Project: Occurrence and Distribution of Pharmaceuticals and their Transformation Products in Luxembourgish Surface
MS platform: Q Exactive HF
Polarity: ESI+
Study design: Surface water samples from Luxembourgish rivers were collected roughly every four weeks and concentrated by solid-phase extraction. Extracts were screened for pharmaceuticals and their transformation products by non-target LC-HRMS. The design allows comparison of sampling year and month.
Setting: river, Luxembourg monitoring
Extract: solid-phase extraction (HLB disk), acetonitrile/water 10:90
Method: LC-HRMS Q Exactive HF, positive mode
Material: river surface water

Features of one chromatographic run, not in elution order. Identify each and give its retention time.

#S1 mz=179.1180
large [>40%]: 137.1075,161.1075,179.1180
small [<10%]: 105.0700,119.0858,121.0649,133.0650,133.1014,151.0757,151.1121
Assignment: Ion formula C10H15N2O+; adduct and structure open. Estimated probability 1.00. tR 10.7 min.
Peak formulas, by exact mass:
- 119.0858 C9H11+ (loss of CH4N2O)
- 137.1075 C8H13N2+ (loss of C2H2O)
- 161.1075 C10H13N2+ (loss of H2O)
- 179.1180 precursor

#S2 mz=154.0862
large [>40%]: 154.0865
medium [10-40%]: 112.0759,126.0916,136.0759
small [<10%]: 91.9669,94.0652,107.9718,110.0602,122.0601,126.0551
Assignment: Ion formula C8H12NO2+; adduct and structure open. Estimated probability 1.00. tR 9.6 min.
Peak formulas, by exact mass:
- 94.0652 C6H8N+ (loss of C2H4O2)
- 110.0602 C6H8NO+ (loss of C2H4O)
- 112.0759 C6H10NO+ (loss of C2H2O)
- 122.0601 C7H8NO+ (loss of CH4O)
- 126.0551 C6H8NO2+ (loss of C2H4)
- 126.0916 C7H12NO+ (loss of CO)
- 136.0759 C8H10NO+ (loss of H2O)
- 154.0865 precursor

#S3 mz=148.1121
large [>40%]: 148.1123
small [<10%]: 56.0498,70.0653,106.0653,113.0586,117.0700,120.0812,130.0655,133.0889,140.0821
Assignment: Ion formula C10H14N+; adduct and structure open. Estimated probability 1.00. tR 9.1 min.
Peak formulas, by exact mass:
- 56.0498 C3H6N+ (loss of C7H8)
- 70.0653 C4H8N+ (loss of C6H6)
- 106.0653 C7H8N+ (loss of C3H6)
- 117.0700 C9H9+ (loss of CH5N)
- 120.0812 C8H10N+ (loss of C2H4)
- 148.1123 precursor

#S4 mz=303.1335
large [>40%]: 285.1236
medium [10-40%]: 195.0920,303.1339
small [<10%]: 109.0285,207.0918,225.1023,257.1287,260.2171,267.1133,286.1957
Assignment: Ion formula C16H19N2O4+; adduct and structure open. Estimated probability 0.99. tR 11.0 min.
Possible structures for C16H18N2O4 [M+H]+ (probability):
- Aspergillspin B, OCC(O)C(O)CC(O)c1nccc2c1[nH]c1ccccc12 (39%)
- not listed (61%)
Peak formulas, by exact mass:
- 195.0920 C13H11N2+ (loss of C3H8O4)
- 207.0918 C14H11N2+ (loss of C2H8O4)
- 285.1236 C16H17N2O3+ (loss of H2O)
- 303.1339 precursor

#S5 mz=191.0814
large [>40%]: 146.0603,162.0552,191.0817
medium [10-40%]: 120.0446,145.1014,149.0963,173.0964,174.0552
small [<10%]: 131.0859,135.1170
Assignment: Ion formula C10H11N2O2+; adduct and structure open. Estimated probability 0.97. tR 9.6 min.
Peak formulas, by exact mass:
- 120.0446 C7H6NO+ (loss of C3H5NO)
- 146.0603 C9H8NO+ (loss of CH3NO)
- 162.0552 C9H8NO2+ (loss of CH3N)
- 174.0552 C10H8NO2+ (loss of NH3)
- 191.0817 precursor

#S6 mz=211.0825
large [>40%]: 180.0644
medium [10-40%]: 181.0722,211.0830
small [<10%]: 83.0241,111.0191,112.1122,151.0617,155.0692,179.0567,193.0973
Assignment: Likely formula C8H10N4O3 ([M+H]+, ion C8H11N4O3+). Estimated probability 0.87. tR 9.9 min.
Possible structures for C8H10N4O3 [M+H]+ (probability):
- COn1c(=O)c2c(ncn2C)n(C)c1=O (in silico) (15%)
- 1-methoxy-3,8-dimethyl-7H-purine-2,6-dione, COn1c(=O)c2[nH]c(C)nc2n(C)c1=O (7%)
- 6-methoxy-1,4-dimethylpyrazolo[4,5-d]pyrimidine-5,7-dione, COn1c(=O)c2c(cnn2C)n(C)c1=O (5%)
- not listed (73%)
Peak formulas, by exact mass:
- 111.0191 C4H3N2O2+ (loss of C4H8N2O)
- 151.0617 C6H7N4O+ (loss of C2H4O2)
- 179.0567 C7H7N4O2+ (loss of CH4O)
- 180.0644 C7H8N4O2+•
- 181.0722 C7H9N4O2+ (loss of CH2O)
- 211.0830 precursor

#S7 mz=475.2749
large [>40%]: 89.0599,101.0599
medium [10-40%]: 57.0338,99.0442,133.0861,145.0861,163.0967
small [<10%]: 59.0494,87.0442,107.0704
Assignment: Ion formula C20H43O12+; adduct and structure open. Estimated probability 0.98. tR 11.3 min.
Peak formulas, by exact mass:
- 57.0338 C3H5O+
- 59.0494 C3H7O+
- 87.0442 C4H7O2+
- 89.0599 C4H9O2+
- 99.0442 C5H7O2+
- 101.0599 C5H9O2+
- 107.0704 C4H11O3+
- 133.0861 C6H13O3+
- 145.0861 C7H13O3+
- 163.0967 C7H15O4+

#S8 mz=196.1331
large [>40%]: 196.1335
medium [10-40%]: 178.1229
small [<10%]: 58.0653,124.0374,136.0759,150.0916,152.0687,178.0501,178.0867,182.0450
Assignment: Ion formula C11H18NO2+; adduct and structure open. Estimated probability 1.00. tR 10.8 min.
Peak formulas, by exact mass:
- 136.0759 C8H10NO+ (loss of C3H8O)
- 150.0916 C9H12NO+ (loss of C2H6O)
- 178.1229 C11H16NO+ (loss of H2O)
- 196.1335 precursor

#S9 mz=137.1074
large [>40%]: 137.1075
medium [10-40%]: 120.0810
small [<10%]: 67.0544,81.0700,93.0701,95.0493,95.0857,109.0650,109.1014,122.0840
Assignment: Ion formula C8H13N2+; adduct and structure open. Possibly formed in the source. Estimated probability 1.00. tR 10.7 min.
Peak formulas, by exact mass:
- 67.0544 C5H7+ (loss of C3H6N2)
- 81.0700 C6H9+ (loss of C2H4N2)
- 93.0701 C7H9+ (loss of CH4N2)
- 95.0857 C7H11+ (loss of CH2N2)
- 120.0810 C8H10N+ (loss of NH3)
- 137.1075 precursor

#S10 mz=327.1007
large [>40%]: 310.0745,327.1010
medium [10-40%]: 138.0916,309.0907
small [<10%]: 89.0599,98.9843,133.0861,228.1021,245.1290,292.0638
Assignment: Tentative composition C14H19N2O5S+. Estimated probability 0.88. tR 10.5 min.
Peak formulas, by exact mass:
- 89.0599 C4H9O2+
- 133.0861 C6H13O3+ (loss of C8H6N2O2S)
- 138.0916 C8H12NO+ (loss of C6H7NO4S)
- 228.1021 C14H14NO2+ (loss of H5NO3S)
- 245.1290 C14H17N2O2+ (loss of H2O3S)
- 292.0638 C14H14NO4S+ (loss of H2O + NH3)
- 309.0907 C14H17N2O4S+ (loss of H2O)
- 310.0745 C14H16NO5S+ (loss of NH3)
- 327.1010 precursor

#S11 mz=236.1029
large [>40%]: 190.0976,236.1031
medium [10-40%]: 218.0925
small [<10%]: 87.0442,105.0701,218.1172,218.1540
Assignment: Formula only (level 4): C11H13N3O3, [M+H]+. tR 9.7 min.
Peak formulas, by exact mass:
- 190.0976 C10H12N3O+ (loss of CH2O2)
- 218.0925 C11H12N3O2+ (loss of H2O)
- 236.1031 precursor

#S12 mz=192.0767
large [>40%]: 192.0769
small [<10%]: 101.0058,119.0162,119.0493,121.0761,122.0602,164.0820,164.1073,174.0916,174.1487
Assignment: Ion formula C9H10N3O2+; adduct and structure open. Estimated probability 0.94. tR 10.1 min.
Peak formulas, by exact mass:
- 119.0493 C8H7O+ (loss of CH3N3O)
- 121.0761 C7H9N2+ (loss of C2HNO2)
- 122.0602 C7H8NO+ (loss of C2H2N2O)
- 164.0820 C8H10N3O+ (loss of CO)
- 192.0769 precursor

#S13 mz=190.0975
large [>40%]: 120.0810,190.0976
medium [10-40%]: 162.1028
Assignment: Ion formula C10H12N3O+; adduct and structure open. Estimated probability 1.00. tR 10.5 min.
Peak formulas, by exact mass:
- 120.0810 C8H10N+ (loss of C2H2N2O)
- 162.1028 C9H12N3+ (loss of CO)
- 190.0976 precursor

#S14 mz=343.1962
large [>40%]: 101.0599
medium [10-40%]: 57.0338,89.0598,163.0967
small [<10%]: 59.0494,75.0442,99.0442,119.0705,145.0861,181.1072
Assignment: Likely formula C14H30O9 ([M+H]+, ion C14H31O9+). Estimated probability 0.95. tR 9.5 min.
Peak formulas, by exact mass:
- 57.0338 C3H5O+
- 59.0494 C3H7O+
- 75.0442 C3H7O2+
- 89.0598 C4H9O2+
- 99.0442 C5H7O2+
- 101.0599 C5H9O2+
- 119.0705 C5H11O3+
- 145.0861 C7H13O3+ (loss of C7H18O6)
- 163.0967 C7H15O4+ (loss of C7H16O5)

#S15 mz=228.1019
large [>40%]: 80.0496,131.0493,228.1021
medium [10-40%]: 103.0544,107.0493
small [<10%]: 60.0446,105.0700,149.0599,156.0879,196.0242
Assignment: Ion formula C14H14NO2+; adduct and structure open. Estimated probability 1.00. tR 10.6 min.
Peak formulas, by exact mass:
- 60.0446 C2H6NO+ (loss of C12H8O)
- 80.0496 C5H6N+ (loss of C9H8O2)
- 103.0544 C8H7+ (loss of C6H7NO2)
- 105.0700 C8H9+ (loss of C6H5NO2)
- 107.0493 C7H7O+ (loss of C7H7NO)
- 131.0493 C9H7O+ (loss of C5H7NO)
- 149.0599 C9H9O2+ (loss of C5H5N)
- 228.1021 precursor

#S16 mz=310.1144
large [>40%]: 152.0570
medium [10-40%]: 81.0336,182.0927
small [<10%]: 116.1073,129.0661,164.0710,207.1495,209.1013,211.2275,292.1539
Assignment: Likely formula C12H15N5O5 ([M+H]+, ion C12H16N5O5+). Estimated probability 0.90. tR 9.2 min.
Peak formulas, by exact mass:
- 81.0336 C5H5O+
- 129.0661 C5H9N2O2+ (loss of C7H7N3O3)
- 152.0570 C5H6N5O+ (loss of C7H10O4)
- 164.0710 C9H10NO2+ (loss of C3H6N4O3)
- 182.0927 C8H12N3O2+ (loss of C4H4N2O3)

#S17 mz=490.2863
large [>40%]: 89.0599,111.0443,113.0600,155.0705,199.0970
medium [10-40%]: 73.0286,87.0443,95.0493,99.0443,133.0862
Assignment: Likely formula C20H40O12 ([M+NH4]+, ion C20H44NO12+). Class: Organooxygen compounds. Estimated probability 0.91. tR 11.1 min.
Peak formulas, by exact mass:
- 73.0286 C3H5O2+
- 87.0443 C4H7O2+
- 89.0599 C4H9O2+
- 95.0493 C6H7O+
- 99.0443 C5H7O2+
- 111.0443 C6H7O2+
- 113.0600 C6H9O2+
- 133.0862 C6H13O3+
- 155.0705 C8H11O3+
- 199.0970 C10H15O4+

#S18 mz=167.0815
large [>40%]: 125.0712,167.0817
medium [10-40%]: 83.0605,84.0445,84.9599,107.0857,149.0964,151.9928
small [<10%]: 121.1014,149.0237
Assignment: Ion formula C8H11N2O2+; adduct and structure open. Estimated probability 1.00. tR 9.8 min.
Possible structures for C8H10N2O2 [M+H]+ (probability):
- N-(5-acetyl-1H-pyrrol-3-yl)acetamide, CC(=O)Nc1c[nH]c(C(C)=O)c1 (8%)
- 1-(4-acetylpyrazin-1-yl)ethanone, CC(=O)N1C=CN(C(C)=O)C=C1 (7%)
- not listed (85%)
Peak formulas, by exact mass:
- 83.0605 C4H7N2+ (loss of C4H4O2)
- 84.0445 C4H6NO+ (loss of C4H5NO)
- 125.0712 C6H9N2O+ (loss of C2H2O)
- 167.0817 precursor

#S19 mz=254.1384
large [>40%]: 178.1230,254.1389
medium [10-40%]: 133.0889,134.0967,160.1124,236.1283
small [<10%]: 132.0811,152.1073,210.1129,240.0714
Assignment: Likely formula C13H19NO4 ([M+H]+, ion C13H20NO4+). Estimated probability 0.99. tR 11.3 min.
Possible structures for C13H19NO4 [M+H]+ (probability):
- Cc1cccc(N(CCO)CCOCC(=O)O)c1 (in silico) (12%)
- not listed (88%)
Peak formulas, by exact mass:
- 132.0811 C9H10N+ (loss of C4H10O4)
- 133.0889 C9H11N+•
- 134.0967 C9H12N+ (loss of C4H8O4)
- 152.1073 C9H14NO+ (loss of C4H6O3)
- 160.1124 C11H14N+ (loss of C2H6O4)
- 178.1230 C11H16NO+ (loss of C2H4O3)
- 210.1129 C11H16NO3+ (loss of C2H4O)
- 236.1283 C13H18NO3+ (loss of H2O)
- 254.1389 precursor

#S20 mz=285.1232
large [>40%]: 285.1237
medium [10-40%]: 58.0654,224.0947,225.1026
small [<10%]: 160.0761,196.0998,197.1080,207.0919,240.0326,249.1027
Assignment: Likely formula C16H16N2O3 ([M+H]+, ion C16H17N2O3+). Estimated probability 0.79. tR 8.6 min.
Possible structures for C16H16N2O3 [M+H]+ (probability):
- 5-(9H-pyrido[3,4-b]indol-1-yl)pent-4-ene-1,2,3-triol, OCC(O)C(O)C=Cc1nccc2c1[nH]c1ccccc12 (46%)
- not listed (54%)
Peak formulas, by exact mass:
- 58.0654 C3H8N+
- 160.0761 C10H10NO+ (loss of C6H7NO2)
- 196.0998 C13H12N2+•
- 197.1080 C13H13N2+ (loss of C3H4O3)
- 207.0919 C14H11N2+ (loss of C2H6O3)
- 224.0947 C14H12N2O+•
- 225.1026 C14H13N2O+ (loss of C2H4O2)
- 249.1027 C16H13N2O+ (loss of 2 H2O)
- 285.1237 precursor

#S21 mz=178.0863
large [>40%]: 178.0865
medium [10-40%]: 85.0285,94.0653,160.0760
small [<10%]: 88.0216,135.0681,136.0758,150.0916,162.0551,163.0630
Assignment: Likely formula C10H11NO2 ([M+H]+, ion C10H12NO2+). Estimated probability 0.85. tR 10.5 min.
Possible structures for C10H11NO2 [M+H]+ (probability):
- 4-hydroxy-N-phenylbut-2-enamide, O=C(C=CCO)Nc1ccccc1 (13%)
- Acetoacetanilide, CC(=O)CC(=O)Nc1ccccc1 (3%)
- not listed (84%)
Peak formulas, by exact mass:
- 85.0285 C4H5O2+ (loss of C6H7N)
- 94.0653 C6H8N+ (loss of C4H4O2)
- 136.0758 C8H10NO+ (loss of C2H2O)
- 150.0916 C9H12NO+ (loss of CO)
- 160.0760 C10H10NO+ (loss of H2O)
- 162.0551 C9H8NO2+ (loss of CH4)
- 163.0630 C9H9NO2+•
- 178.0865 precursor

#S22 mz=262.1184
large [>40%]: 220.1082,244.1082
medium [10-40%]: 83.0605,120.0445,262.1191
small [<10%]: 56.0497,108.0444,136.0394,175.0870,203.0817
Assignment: Likely formula C13H15N3O3 ([M+H]+, ion C13H16N3O3+). Estimated probability 0.99. tR 9.7 min.
Possible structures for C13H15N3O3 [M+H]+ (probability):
- CC(=O)Nc1c(C)n(C)n(-c2cccc(O)c2)c1=O (in silico) (12%)
- CC(=O)Nc1c(C)n(C)n(-c2ccccc2O)c1=O (in silico) (5%)
- not listed (83%)
Peak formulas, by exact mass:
- 83.0605 C4H7N2+ (loss of C9H9NO3)
- 120.0445 C7H6NO+ (loss of C6H10N2O2)
- 203.0817 C11H11N2O2+ (loss of C2H5NO)
- 220.1082 C11H14N3O2+ (loss of C2H2O)
- 244.1082 C13H14N3O2+ (loss of H2O)
- 262.1191 precursor

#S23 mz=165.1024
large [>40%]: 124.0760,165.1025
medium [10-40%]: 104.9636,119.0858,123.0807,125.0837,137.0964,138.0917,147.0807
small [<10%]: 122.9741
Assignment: Ion formula C9H13N2O+; adduct and structure open. Estimated probability 0.99. tR 11.3 min.
Peak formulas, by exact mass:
- 123.0807 C8H11O+ (loss of CH2N2)
- 124.0760 C7H10NO+ (loss of C2H3N)
- 138.0917 C8H12NO+ (loss of HCN)
- 165.1025 precursor

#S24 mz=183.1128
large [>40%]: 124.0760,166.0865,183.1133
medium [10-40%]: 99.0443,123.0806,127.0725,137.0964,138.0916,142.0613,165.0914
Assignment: Likely formula C9H14N2O2 ([M+H]+, ion C9H15N2O2+). Estimated probability 0.80. tR 10.9 min.
Peak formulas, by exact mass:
- 99.0443 C5H7O2+ (loss of C4H8N2)
- 123.0806 C8H11O+ (loss of CH4N2O)
- 124.0760 C7H10NO+ (loss of C2H5NO)
- 138.0916 C8H12NO+ (loss of CH3NO)
- 166.0865 C9H12NO2+ (loss of NH3)
- 183.1133 precursor

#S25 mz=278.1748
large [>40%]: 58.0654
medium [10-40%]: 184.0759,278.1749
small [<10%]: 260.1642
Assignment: Likely formula C16H23NO3 ([M+H]+, ion C16H24NO3+). Estimated probability 0.94. tR 10.3 min.
Possible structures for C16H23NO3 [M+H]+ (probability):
- CN(C)CC1CCCCC1(O)c1cccc(C(=O)O)c1 (23%)
- COc1cccc(C2(O)CC(=O)CCC2CN(C)C)c1 (19%)
- COc1cccc(C2(O)CCCC(=O)C2CN(C)C)c1 (4%)
- COc1cccc(C2(O)CCC(=O)CC2CN(C)C)c1 (4%)
- not listed (50%)
Peak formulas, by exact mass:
- 58.0654 C3H8N+
- 260.1642 C16H22NO2+ (loss of H2O)
- 278.1749 precursor

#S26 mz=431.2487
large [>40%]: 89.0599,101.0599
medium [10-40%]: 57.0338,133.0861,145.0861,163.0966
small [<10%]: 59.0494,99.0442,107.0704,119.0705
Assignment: Likely formula C18H38O11 ([M+H]+, ion C18H39O11+). Estimated probability 0.97. tR 10.8 min.
Peak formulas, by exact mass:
- 57.0338 C3H5O+
- 59.0494 C3H7O+
- 89.0599 C4H9O2+
- 99.0442 C5H7O2+
- 101.0599 C5H9O2+
- 107.0704 C4H11O3+
- 119.0705 C5H11O3+
- 133.0861 C6H13O3+
- 145.0861 C7H13O3+
- 163.0966 C7H15O4+

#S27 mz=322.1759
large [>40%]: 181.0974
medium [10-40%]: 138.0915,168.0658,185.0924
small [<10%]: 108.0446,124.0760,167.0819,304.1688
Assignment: Level 4: C16H23N3O4 | [M+H]+. tR 10.9 min.
Peak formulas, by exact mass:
- 138.0915 C8H12NO+ (loss of C8H12N2O3)
- 168.0658 C8H10NO3+ (loss of C8H14N2O)
- 181.0974 C9H13N2O2+ (loss of C7H11NO2)
- 185.0924 C8H13N2O3+ (loss of C8H11NO)

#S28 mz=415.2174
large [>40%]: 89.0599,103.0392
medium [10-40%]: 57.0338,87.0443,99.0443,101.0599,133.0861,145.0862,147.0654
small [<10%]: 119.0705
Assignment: Likely formula C17H34O11 ([M+H]+, ion C17H35O11+). Class: Glycerolipids. Estimated probability 0.99. tR 11.3 min.
Peak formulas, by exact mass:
- 57.0338 C3H5O+
- 87.0443 C4H7O2+
- 89.0599 C4H9O2+
- 99.0443 C5H7O2+
- 101.0599 C5H9O2+
- 103.0392 C4H7O3+
- 119.0705 C5H11O3+
- 133.0861 C6H13O3+
- 145.0862 C7H13O3+
- 147.0654 C6H11O4+

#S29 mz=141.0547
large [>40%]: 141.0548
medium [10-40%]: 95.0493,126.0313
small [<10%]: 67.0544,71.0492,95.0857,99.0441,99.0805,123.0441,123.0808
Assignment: Likely formula C7H8O3 ([M+H]+, ion C7H9O3+). Estimated probability 0.92. tR 9.9 min.
Possible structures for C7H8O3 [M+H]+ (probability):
- Ethyl maltol, CCc1occc(=O)c1O (7%)
- 2-Methoxyhydroquinone, COc1cc(O)ccc1O (4%)
- 2-methoxyresorcinol, COc1c(O)cccc1O (4%)
- 4-methoxybenzene-1,3-diol, COc1ccc(O)cc1O (3%)
- not listed (82%)
Peak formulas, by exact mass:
- 67.0544 C5H7+ (loss of C2H2O3)
- 71.0492 C4H7O+ (loss of C3H2O2)
- 95.0493 C6H7O+ (loss of CH2O2)
- 99.0441 C5H7O2+ (loss of C2H2O)
- 123.0441 C7H7O2+ (loss of H2O)
- 126.0313 C6H6O3+•
- 141.0548 precursor

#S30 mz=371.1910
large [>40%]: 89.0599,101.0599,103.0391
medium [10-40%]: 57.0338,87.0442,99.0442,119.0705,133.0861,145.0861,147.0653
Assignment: Likely formula C15H30O10 ([M+H]+, ion C15H31O10+). Estimated probability 0.98. tR 10.8 min.
Peak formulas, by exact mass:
- 57.0338 C3H5O+
- 87.0442 C4H7O2+
- 89.0599 C4H9O2+
- 99.0442 C5H7O2+
- 101.0599 C5H9O2+
- 103.0391 C4H7O3+
- 119.0705 C5H11O3+
- 133.0861 C6H13O3+
- 145.0861 C7H13O3+
- 147.0653 C6H11O4+

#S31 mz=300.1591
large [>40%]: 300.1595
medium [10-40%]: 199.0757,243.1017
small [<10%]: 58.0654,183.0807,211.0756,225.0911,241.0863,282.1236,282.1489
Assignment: Likely formula C18H21NO3 ([M+H]+, ion C18H22NO3+). Estimated probability 1.00. tR 9.9 min.
Possible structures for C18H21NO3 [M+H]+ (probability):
- Codeine, COc1ccc2c3c1OC1C(O)C=CC4C(C2)N(C)CCC341 (27%)
- COC1=CCC2C3Cc4ccc(O)c5c4C2(CCN3C)C1O5 (13%)
- COc1ccc2c3c1OC1C(O)C=CC4C(C)N(C)C2CC341 (12%)
- COc1cc2c(c3c1O3)CC1C3C=CC(O)CC23CCN1C (9%)
- Pseudocodeine, COc1ccc2c3c1OC1C=CC(O)C4C(C2)N(C)CCC314 (8%)
- not listed (31%)
Peak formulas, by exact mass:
- 58.0654 C3H8N+
- 183.0807 C13H11O+ (loss of C5H11NO2)
- 199.0757 C13H11O2+ (loss of C5H11NO)
- 211.0756 C14H11O2+ (loss of C4H11NO)
- 225.0911 C15H13O2+ (loss of C3H9NO)
- 241.0863 C15H13O3+ (loss of C3H9N)
- 243.1017 C15H15O3+ (loss of C3H7N)
- 282.1489 C18H20NO2+ (loss of H2O)
- 300.1595 precursor

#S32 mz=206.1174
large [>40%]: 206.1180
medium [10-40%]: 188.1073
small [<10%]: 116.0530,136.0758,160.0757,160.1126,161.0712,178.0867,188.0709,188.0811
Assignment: Ion formula C12H16NO2+; adduct and structure open. Estimated probability 0.99. tR 8.9 min.
Peak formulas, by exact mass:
- 160.0757 C10H10NO+ (loss of C2H6O)
- 160.1126 C11H14N+ (loss of CH2O2)
- 178.0867 C10H12NO2+ (loss of C2H4)
- 188.1073 C12H14NO+ (loss of H2O)
- 206.1180 precursor

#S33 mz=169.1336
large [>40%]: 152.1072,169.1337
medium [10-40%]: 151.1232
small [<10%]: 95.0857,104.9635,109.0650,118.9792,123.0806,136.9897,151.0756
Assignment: Likely formula C9H16N2O ([M+H]+, ion C9H17N2O+). Estimated probability 0.91. tR 10.6 min.
Peak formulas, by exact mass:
- 95.0857 C7H11+ (loss of C2H6N2O)
- 109.0650 C7H9O+ (loss of C2H8N2)
- 123.0806 C8H11O+ (loss of CH6N2)
- 151.1232 C9H15N2+ (loss of H2O)
- 152.1072 C9H14NO+ (loss of NH3)
- 169.1337 precursor

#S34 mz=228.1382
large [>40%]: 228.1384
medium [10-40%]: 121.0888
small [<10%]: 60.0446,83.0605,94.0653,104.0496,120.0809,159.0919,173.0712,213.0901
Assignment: Ion formula C15H18NO+; adduct and structure open. Estimated probability 0.98. tR 11.0 min.
Peak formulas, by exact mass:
- 60.0446 C2H6NO+ (loss of C13H12)
- 94.0653 C6H8N+ (loss of C9H10O)
- 104.0496 C7H6N+ (loss of C8H12O)
- 120.0809 C8H10N+ (loss of C7H8O)
- 121.0888 C8H11N+•
- 228.1384 precursor

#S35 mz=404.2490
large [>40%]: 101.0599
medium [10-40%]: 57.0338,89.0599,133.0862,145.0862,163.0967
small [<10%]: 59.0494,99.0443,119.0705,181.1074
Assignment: Likely formula C16H34O10 ([M+NH4]+, ion C16H38NO10+). Estimated probability 0.96. tR 10.4 min.
Possible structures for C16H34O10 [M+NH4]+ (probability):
- OCCOCC(COCCOCC(COCCO)OCCO)OCCO (14%)
- OCCOCCOCC(O)COCCOCC(O)COCCOCCO (in silico) (6%)
- OCCOCC(COCCO)OCCOC(COCCO)COCCO (in silico) (5%)
- not listed (75%)
Peak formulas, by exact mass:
- 57.0338 C3H5O+
- 59.0494 C3H7O+
- 89.0599 C4H9O2+
- 99.0443 C5H7O2+
- 101.0599 C5H9O2+
- 119.0705 C5H11O3+
- 133.0862 C6H13O3+
- 145.0862 C7H13O3+
- 163.0967 C7H15O4+
- 181.1074 C7H17O5+

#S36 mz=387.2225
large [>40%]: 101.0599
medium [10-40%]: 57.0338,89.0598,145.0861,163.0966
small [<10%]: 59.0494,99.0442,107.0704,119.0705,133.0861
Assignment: Likely formula C16H34O10 ([M+H]+, ion C16H35O10+). Estimated probability 0.96. tR 10.4 min.
Possible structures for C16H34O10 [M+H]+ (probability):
- OCCOCCOCC(O)COCCOCC(O)COCCOCCO (in silico) (11%)
- OCCOCC(COCCOCC(COCCO)OCCO)OCCO (5%)
- not listed (84%)
Peak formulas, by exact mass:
- 57.0338 C3H5O+
- 59.0494 C3H7O+
- 89.0598 C4H9O2+
- 99.0442 C5H7O2+
- 101.0599 C5H9O2+
- 107.0704 C4H11O3+
- 119.0705 C5H11O3+
- 133.0861 C6H13O3+
- 145.0861 C7H13O3+
- 163.0966 C7H15O4+
